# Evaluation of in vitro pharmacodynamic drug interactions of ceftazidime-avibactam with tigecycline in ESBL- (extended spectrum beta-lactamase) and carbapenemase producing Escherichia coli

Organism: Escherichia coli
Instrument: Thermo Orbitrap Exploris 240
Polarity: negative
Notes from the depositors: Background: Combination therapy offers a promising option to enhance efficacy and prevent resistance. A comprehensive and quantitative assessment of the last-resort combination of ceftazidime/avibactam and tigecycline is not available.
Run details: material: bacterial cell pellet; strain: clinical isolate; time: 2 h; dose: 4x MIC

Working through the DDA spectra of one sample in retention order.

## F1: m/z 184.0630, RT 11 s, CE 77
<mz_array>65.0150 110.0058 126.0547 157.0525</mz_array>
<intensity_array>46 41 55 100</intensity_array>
<annotation>"C3HN2-" "" "" "C8H5N4- loss of HCN"</annotation>
Interpretation: C9H6N5-; most likely C9H7N5 as [M-H]-. No structure assigned. (p = 0.92).
Structure candidates for C9H7N5 [M-H]-, most likely first: [1,3,5]triazino[1,2-a]benzimidazol-2-amine, Nc1ncn2c(n1)nc1ccccc12 0.07; N#CC(C#N)N=Nc1ccc(N)cc1 (in silico) 0.03; 3H-imidazo[4,5-h]quinazolin-6-amine, Nc1ncnc2c1ccc1[nH]cnc12 0.03; other 0.87

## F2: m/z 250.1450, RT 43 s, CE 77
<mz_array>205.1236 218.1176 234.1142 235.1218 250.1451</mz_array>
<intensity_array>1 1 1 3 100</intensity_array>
<annotation>"C13H17O2- loss of CH3NO" "" "C13H16NO3- loss of CH4" "C13H17NO3-•" "precursor"</annotation>
Interpretation: Composition C14H20NO3-; not identified further. (p = 1.00)

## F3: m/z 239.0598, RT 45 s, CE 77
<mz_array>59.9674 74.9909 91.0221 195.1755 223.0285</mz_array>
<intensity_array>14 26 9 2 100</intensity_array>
<annotation>"" "C2H3OS-" "C3H7OS-" "" "C7H11O6S- loss of CH4"</annotation>
Interpretation: Ion C8H15O6S-; neutral C8H16O6S, RDBE 1; structure open.

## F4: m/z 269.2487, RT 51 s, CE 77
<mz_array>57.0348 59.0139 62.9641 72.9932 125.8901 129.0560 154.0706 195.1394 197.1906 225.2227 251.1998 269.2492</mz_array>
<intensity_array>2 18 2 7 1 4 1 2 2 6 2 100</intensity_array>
<annotation>"C3H5O-" "C2H3O2-" "" "" "" "" "" "" "C13H25O- loss of C4H8O" "C15H29O- loss of C2H4O" "" "precursor"</annotation>
Interpretation: Composition C17H33O2-; not identified further. Possibly formed in the source. (p = 1.00)

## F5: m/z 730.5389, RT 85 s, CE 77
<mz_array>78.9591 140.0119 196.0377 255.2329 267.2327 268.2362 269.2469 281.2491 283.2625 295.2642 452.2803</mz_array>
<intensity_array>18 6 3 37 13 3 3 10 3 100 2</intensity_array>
<annotation>"O3P-" "C2H7NO4P-" "" "C16H31O2-" "C17H31O2-" "" "" "C18H33O2-" "" "C19H35O2-" ""</annotation>
Interpretation: phosphatidylethanolamine; PE 16:0_19:1; C40H78NO8P; [M-H]-. Chain lengths come from the fragments; sn-positions and double-bond positions are open.

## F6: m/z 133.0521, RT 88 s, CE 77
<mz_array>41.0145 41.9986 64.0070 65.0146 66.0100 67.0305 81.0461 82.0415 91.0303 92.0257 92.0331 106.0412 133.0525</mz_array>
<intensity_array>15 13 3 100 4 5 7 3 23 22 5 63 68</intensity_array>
<annotation>"" "" "" "C3HN2- loss of C3H4N2" "" "C3H3N2- loss of C3H2N2" "" "" "C5H3N2- loss of CH2N2" "C4H2N3- loss of C2H3N" "" "C5H4N3- loss of HCN" "precursor"</annotation>
Interpretation: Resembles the [M-H]- spectrum of Adenine (Nc1ncnc2nc[nH]c12, m/z 134.0472); the precursor differs by +CH -N. Ion C6H5N4-, neutral C6H6N4. Treat the relationship as a lead only.

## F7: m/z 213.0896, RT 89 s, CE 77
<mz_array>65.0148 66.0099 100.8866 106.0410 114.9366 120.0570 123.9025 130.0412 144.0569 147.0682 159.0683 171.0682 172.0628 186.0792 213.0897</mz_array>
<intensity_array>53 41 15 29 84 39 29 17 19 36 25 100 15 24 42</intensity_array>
<annotation>"C3HN2-" "" "" "C5H4N3-" "" "C6H6N3- loss of C4H3N3" "" "C7H4N3- loss of C3H5N3" "C8H6N3- loss of C2H3N3" "C7H7N4- loss of C3H2N2" "C8H7N4- loss of C2H2N2" "C9H7N4- loss of CH2N2" "C8H6N5- loss of C2H3N" "C9H8N5- loss of HCN" "precursor"</annotation>
Interpretation: C10H9N6-; most likely C10H10N6 as [M-H]-. No structure assigned. (p = 0.90)

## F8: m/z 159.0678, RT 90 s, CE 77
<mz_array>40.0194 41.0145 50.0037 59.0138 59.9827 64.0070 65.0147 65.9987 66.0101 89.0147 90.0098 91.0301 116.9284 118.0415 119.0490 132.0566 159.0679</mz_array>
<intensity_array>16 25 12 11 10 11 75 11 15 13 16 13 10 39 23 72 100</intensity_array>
<annotation>"C2H2N-" "" "C3N-" "" "" "C3N2-•" "C3HN2- loss of C5H6N2" "" "" "" "C4N3- loss of C4H7N" "C5H3N2- loss of C3H4N2" "" "C6H4N3- loss of C2H3N" "C6H5N3-•" "C7H6N3- loss of HCN" "precursor"</annotation>
Interpretation: Composition C8H7N4-; not identified further. (p = 1.00) May be an in-source fragment of F7.

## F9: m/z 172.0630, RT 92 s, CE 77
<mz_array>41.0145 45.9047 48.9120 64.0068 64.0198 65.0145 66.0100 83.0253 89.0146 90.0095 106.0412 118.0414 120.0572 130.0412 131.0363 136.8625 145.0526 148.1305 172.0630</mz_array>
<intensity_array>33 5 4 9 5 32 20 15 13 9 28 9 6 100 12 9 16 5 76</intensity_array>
<annotation>"" "" "" "" "C4H2N-" "C3HN2-" "" "" "" "C4N3- loss of C4H6N2" "C5H4N3- loss of C3H2N2" "C6H4N3- loss of C2H2N2" "" "C7H4N3- loss of CH2N2" "" "" "C7H5N4- loss of HCN" "" "precursor"</annotation>
Interpretation: Composition C8H6N5-; not identified further. (p = 1.00) Possibly an in-source product of F7.

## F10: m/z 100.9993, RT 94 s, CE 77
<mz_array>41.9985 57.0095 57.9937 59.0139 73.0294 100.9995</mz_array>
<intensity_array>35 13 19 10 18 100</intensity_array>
<annotation>"CNO- loss of CHNO2" "" "CNO2- loss of HNCO" "" "" "precursor"</annotation>
Interpretation: Composition C2HN2O3-; not identified further. (p = 0.93).
Structure candidates for C2H2N2O3 [M-H]-, most likely first: 1,2,4-oxadiazolidine-3,5-dione, O=c1[nH]oc(=O)[nH]1 0.26; other 0.74

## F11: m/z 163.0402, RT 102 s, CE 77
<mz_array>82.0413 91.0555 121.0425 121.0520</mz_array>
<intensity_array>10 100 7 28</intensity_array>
<annotation>"" "C7H7- loss of C2O3" "" ""</annotation>
Interpretation: C9H7O3-; most likely C9H8O3 as [M-H]-. No structure assigned. (p = 0.96).
Structure candidates for C9H8O3 [M-H]-, most likely first: Phenylpyruvic acid, O=C(O)C(=O)Cc1ccccc1 0.16; other 0.84

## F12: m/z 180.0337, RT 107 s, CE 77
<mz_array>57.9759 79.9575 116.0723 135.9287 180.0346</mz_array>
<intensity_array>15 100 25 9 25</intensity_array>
<annotation>"CNS-" "" "C5H10NO2- loss of O2S" "" "precursor"</annotation>
Interpretation: C5H10NO4S-; most likely C5H11NO4S as [M-H]-. No structure assigned. (p = 0.98).
Structure candidates for C5H11NO4S [M-H]-, most likely first: diethylamino(oxo)methanesulfonic acid, CCN(CC)C(=O)S(=O)(=O)O 0.16; CC(C)C(N)C(=O)S(=O)(=O)O (in silico) 0.08; Acamprosate, CC(=O)NCCCS(=O)(=O)O 0.07; other 0.69

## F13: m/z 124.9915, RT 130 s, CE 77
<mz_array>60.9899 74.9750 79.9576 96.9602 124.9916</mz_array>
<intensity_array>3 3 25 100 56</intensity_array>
<annotation>"" "" "" "HO4S- loss of C2H4" "precursor"</annotation>
Interpretation: C2H5O4S-; most likely C2H6O4S as [M-H]-. No structure assigned. (p = 0.96).
Structure candidates for C2H6O4S [M-H]-, most likely first: Isethionic acid, O=S(=O)(O)CCO 0.22; Ethyl sulfate, CCOS(=O)(=O)O 0.09; other 0.69

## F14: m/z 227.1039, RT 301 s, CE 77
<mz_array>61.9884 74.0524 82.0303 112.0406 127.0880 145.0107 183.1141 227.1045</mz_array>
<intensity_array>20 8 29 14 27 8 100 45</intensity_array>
<annotation>"" "" "C4H4NO-" "C5H6NO2-" "C6H11N2O-" "" "C9H15N2O2- loss of CO2" "precursor"</annotation>
Interpretation: Composition C10H15N2O4-; not identified further. Class: Carboxylic acids and derivatives. (p = 0.99)

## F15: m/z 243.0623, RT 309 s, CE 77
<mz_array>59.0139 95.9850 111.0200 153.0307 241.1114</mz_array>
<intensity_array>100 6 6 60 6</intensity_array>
<annotation>"C2H3O2-" "" "C4H3N2O2-" "C6H5N2O3- loss of C3H6O3" ""</annotation>
Interpretation: C9H11N2O6-; most likely C9H12N2O6 as [M-H]-. No structure assigned. (p = 0.79).
Structure candidates for C9H12N2O6 [M-H]-, most likely first: Pseudouridine, O=c1[nH]cc(C2OC(CO)C(O)C2O)c(=O)[nH]1 0.16; 5-(3,4,5-trihydroxyoxan-2-yl)-1H-pyrimidine-2,4-dione, O=c1[nH]cc(C2OCC(O)C(O)C2O)c(=O)[nH]1 0.13; O=C1C=NN(C2OC(CO)C(O)C2O)C(=O)C1 0.05; 1-(3,4,5-trihydroxyoxan-2-yl)pyrimidine-2,4-dione, O=c1ccn(C2OCC(O)C(O)C2O)c(=O)[nH]1 0.04; other 0.62

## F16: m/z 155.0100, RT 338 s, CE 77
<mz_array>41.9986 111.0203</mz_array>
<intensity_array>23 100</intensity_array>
<annotation>"CNO-" "C4H3N2O2- loss of CO2"</annotation>
Interpretation: C5H3N2O4-; most likely C5H4N2O4 as [M-H]-. No structure assigned. (p = 0.99).
Structure candidates for C5H4N2O4 [M-H]-, most likely first: Orotic acid, O=C(O)c1cc(O)nc(O)n1 0.36; other 0.64

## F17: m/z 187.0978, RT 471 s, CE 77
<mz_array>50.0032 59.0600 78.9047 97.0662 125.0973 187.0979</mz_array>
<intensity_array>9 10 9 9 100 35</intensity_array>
<annotation>"" "" "" "C6H9O- loss of C3H6O3" "C8H13O- loss of CH2O3" "precursor"</annotation>
Interpretation: C9H15O4-; most likely C9H16O4 as [M-H]-. No structure assigned. (p = 0.95).
Structure candidates for C9H16O4 [M-H]-, most likely first: Azelaic acid, O=C(O)CCCCCCCC(=O)O 0.48; other 0.52

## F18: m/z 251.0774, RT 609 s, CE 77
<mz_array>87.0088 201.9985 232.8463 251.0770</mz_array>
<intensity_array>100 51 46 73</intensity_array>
<annotation>"C3H3O3-" "" "" "precursor"</annotation>
Interpretation: Composition C9H15O8-; not identified further. (p = 0.93).
Structure candidates for C9H16O8 [M-H]-, most likely first: O=C(O)C1(O)CC(O)CC(C(O)C(O)CO)O1 0.26; COC1(C(=O)O)CC(O)C(O)C(C(O)CO)O1 0.08; COC(CO)C1OC(O)(C(=O)O)CC(O)C1O 0.05; other 0.61

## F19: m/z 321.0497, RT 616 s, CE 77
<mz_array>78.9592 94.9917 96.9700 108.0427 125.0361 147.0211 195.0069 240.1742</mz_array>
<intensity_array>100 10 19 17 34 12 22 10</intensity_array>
<annotation>"O3P-" "" "H2O4P-" "" "C5H5N2O2-" "" "C5H8O6P-" ""</annotation>
Interpretation: Composition C10H14N2O8P-; not identified further. Class: Pyrimidine nucleotides. (p = 1.00)

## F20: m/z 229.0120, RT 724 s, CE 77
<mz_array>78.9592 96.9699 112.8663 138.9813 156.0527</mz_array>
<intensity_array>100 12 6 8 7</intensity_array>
<annotation>"O3P-" "H2O4P-" "" "C2H4O5P- loss of C3H6O3" ""</annotation>
Interpretation: C5H10O8P-; most likely C5H11O8P as [M-H]-. No structure assigned. (p = 0.99).
Structure candidates for C5H11O8P [M-H]-, most likely first: Ribose-5-phosphate, O=CC(O)C(O)C(O)COP(=O)(O)O 0.30; Ribose 5-phosphate, O=P(O)(O)OCC1OC(O)C(O)C1O 0.10; ribose 1-phosphate, O=P(O)(O)OC1OC(CO)C(O)C1O 0.08; O=CC(OP(=O)(O)O)C(O)C(O)CO 0.04; other 0.48

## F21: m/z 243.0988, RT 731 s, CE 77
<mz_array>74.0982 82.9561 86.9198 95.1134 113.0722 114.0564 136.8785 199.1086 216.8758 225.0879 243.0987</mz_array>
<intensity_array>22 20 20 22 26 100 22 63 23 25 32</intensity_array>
<annotation>"C4H12N-" "" "" "" "C5H9N2O-" "C5H8NO2-" "" "C9H15N2O3- loss of CO2" "" "C10H13N2O4- loss of H2O" "precursor"</annotation>
Interpretation: C10H15N2O5-; most likely C10H16N2O5 as [M-H]-. No structure assigned. (p = 0.94).
Structure candidates for C10H16N2O5 [M-H]-, most likely first: Prolylglutamic acid, O=C(O)CCC(NC(=O)C1CCCN1)C(=O)O 0.48; other 0.52

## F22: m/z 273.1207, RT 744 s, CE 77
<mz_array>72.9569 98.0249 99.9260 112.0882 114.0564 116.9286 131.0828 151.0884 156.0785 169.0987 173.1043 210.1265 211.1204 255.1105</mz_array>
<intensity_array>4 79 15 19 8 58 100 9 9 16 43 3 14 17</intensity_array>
<annotation>"" "C4H4NO2-" "" "C5H10N3-" "C5H8NO2-" "" "C5H11N2O2-" "C8H11N2O-" "C6H10N3O2-" "C8H13N2O2-" "C6H13N4O2-" "" "C9H15N4O2- loss of CH2O3" "C10H15N4O4- loss of H2O"</annotation>
Interpretation: C10H17N4O5-; most likely C10H18N4O5 as [M-H]-. No structure assigned. Class: Carboxylic acids and derivatives. (p = 0.99).
Structure candidates for C10H18N4O5 [M-H]-, most likely first: 5-carbamimidamido-2-(3-carboxypropanoylamino)pentanoic acid, NC(N)=NCCCC(NC(=O)CCC(=O)O)C(=O)O 0.37; other 0.63

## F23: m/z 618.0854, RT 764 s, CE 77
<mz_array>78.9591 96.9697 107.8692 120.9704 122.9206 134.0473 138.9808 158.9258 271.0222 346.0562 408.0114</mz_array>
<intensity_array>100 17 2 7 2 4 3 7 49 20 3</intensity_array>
<annotation>"O3P-" "H2O4P-" "" "C2H2O4P-" "" "" "" "" "" "" ""</annotation>
Interpretation: Composition C17H26N5O16P2-; not identified further. (p = 1.00)

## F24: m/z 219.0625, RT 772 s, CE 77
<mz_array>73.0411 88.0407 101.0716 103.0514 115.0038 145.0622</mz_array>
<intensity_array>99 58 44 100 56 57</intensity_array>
<annotation>"C2H5N2O-" "C3H6NO2-" "C4H9N2O-" "C3H7N2O2-" "C4H3O4-" "C5H9N2O3- loss of C2H2O3"</annotation>
Interpretation: Composition C7H11N2O6-; not identified further. Class: Carboxylic acids and derivatives. (p = 1.00)

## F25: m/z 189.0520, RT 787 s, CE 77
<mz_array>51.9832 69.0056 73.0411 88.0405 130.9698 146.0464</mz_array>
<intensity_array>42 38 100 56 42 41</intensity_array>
<annotation>"" "" "C2H5N2O-" "C3H6NO2-" "" "C5H8NO4- loss of HNCO"</annotation>
Interpretation: Composition C6H9N2O5-; not identified further. (p = 0.94).
Structure candidates for C6H10N2O5 [M-H]-, most likely first: Glycyl-dl-aspartic acid, NCC(=O)NC(CC(=O)O)C(=O)O 0.46; N-carbamyl-glutamine, NC(=O)NC(CCC(=O)O)C(=O)O 0.04; other 0.50
